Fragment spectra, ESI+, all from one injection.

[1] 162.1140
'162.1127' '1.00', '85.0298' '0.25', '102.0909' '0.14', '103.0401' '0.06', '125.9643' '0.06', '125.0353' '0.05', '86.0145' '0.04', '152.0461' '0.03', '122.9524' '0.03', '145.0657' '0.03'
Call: Ion formula C7H16NO3+; adduct and structure open. Class: Organonitrogen compounds. Retention 36 s.
Peak assignments: 85.0298 C4H5O2+; 102.0909 C5H12NO+; 103.0401 C4H7O3+; 162.1127 C7H16NO3+ (precursor)

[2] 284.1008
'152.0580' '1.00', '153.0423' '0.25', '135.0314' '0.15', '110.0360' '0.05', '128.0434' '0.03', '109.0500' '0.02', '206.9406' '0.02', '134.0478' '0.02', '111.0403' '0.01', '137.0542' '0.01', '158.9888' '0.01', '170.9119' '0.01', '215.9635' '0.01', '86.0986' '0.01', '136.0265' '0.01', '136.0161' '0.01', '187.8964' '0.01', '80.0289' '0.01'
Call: Likely formula C10H13N5O5 ([M+H]+, ion C10H14N5O5+). Retention 36 s.
Candidates for C10H13N5O5 [M+H]+, with the chance of each: Guanosine, Nc1nc2c(ncn2C2OC(CO)C(O)C2O)c(=O)[nH]1, p=43%; not listed, p=57%
Peak assignments: 110.0360 C4H4N3O+; 152.0580 C5H6N5O+; 153.0423 C5H5N4O2+

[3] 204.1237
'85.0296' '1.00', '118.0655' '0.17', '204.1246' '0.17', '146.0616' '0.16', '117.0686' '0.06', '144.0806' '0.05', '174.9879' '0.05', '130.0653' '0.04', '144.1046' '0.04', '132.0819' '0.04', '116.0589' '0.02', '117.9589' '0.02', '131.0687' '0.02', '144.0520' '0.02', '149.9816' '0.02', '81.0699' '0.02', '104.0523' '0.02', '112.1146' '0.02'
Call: Ion formula C9H18NO4+; adduct and structure open. Retention 38 s.
Peak assignments: 85.0296 C4H5O2+; 118.0655 C8H8N+; 204.1246 C9H18NO4+ (precursor)

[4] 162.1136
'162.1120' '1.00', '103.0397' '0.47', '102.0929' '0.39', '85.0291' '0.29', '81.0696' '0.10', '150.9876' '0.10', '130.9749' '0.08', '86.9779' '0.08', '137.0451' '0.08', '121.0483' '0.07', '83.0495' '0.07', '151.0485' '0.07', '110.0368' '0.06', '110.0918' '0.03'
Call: Ion formula C7H16NO3+; adduct and structure open. Class: Organonitrogen compounds. Retention 38 s.
Peak assignments: 81.0696 C6H9+; 83.0495 C5H7O+; 85.0291 C4H5O2+; 102.0929 C5H12NO+; 103.0397 C4H7O3+

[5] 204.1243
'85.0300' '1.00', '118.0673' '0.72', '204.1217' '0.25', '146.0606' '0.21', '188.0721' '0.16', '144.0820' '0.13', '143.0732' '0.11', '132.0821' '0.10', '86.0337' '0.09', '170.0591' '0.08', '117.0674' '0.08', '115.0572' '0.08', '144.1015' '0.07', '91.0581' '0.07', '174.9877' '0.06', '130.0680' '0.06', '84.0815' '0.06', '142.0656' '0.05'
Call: Ion formula C9H18NO4+; adduct and structure open. Retention 39 s.
Peak assignments: 84.0815 C5H10N+; 85.0300 C4H5O2+; 115.0572 C9H7+; 118.0673 C8H8N+; 132.0821 C9H10N+; 143.0732 C7H11O3+; 144.1015 C7H14NO2+

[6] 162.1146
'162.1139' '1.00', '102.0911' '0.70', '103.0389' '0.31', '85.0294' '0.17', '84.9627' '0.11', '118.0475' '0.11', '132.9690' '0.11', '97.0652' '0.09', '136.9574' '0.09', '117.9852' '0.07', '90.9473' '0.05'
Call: Ion formula C7H16NO3+; adduct and structure open. Retention 42 s.
Peak assignments: 85.0294 C4H5O2+; 97.0652 C6H9O+; 102.0911 C5H12NO+; 103.0389 C4H7O3+; 162.1139 C7H16NO3+ (precursor)

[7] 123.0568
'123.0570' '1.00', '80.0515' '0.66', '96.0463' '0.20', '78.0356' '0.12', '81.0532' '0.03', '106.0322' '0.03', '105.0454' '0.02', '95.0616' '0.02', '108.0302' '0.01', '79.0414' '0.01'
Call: Best structure, with high confidence: Nicotinamide, NC(=O)c1cccnc1 (C6H6N2O, [M+H]+). Retention 54 s.
Candidates for C6H6N2O [M+H]+, with the chance of each: Nicotinamide, NC(=O)c1cccnc1, p=91%; not listed, p=9%
Peak assignments: 78.0356 C5H4N+; 80.0515 C5H6N+; 96.0463 C5H6NO+; 123.0570 C6H7N2O+ (precursor)

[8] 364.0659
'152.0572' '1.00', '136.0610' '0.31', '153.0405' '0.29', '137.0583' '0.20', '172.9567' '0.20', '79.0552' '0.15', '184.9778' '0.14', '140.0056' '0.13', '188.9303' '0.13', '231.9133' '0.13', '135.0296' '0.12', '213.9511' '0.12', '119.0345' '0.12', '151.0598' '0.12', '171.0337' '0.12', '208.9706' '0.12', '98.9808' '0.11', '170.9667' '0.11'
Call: Ion formula C10H15N5O8P+; adduct and structure open. Retention 61 s.
Peak assignments: 79.0552 C6H7+; 136.0610 C4H10NO4+

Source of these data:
Organism or sample type: Mus musculus
Instrument: maXis
Preparation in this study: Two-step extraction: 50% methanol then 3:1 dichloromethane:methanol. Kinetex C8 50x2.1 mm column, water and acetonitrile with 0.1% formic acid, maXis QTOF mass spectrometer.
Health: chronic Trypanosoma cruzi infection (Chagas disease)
Material: heart tissue
Project: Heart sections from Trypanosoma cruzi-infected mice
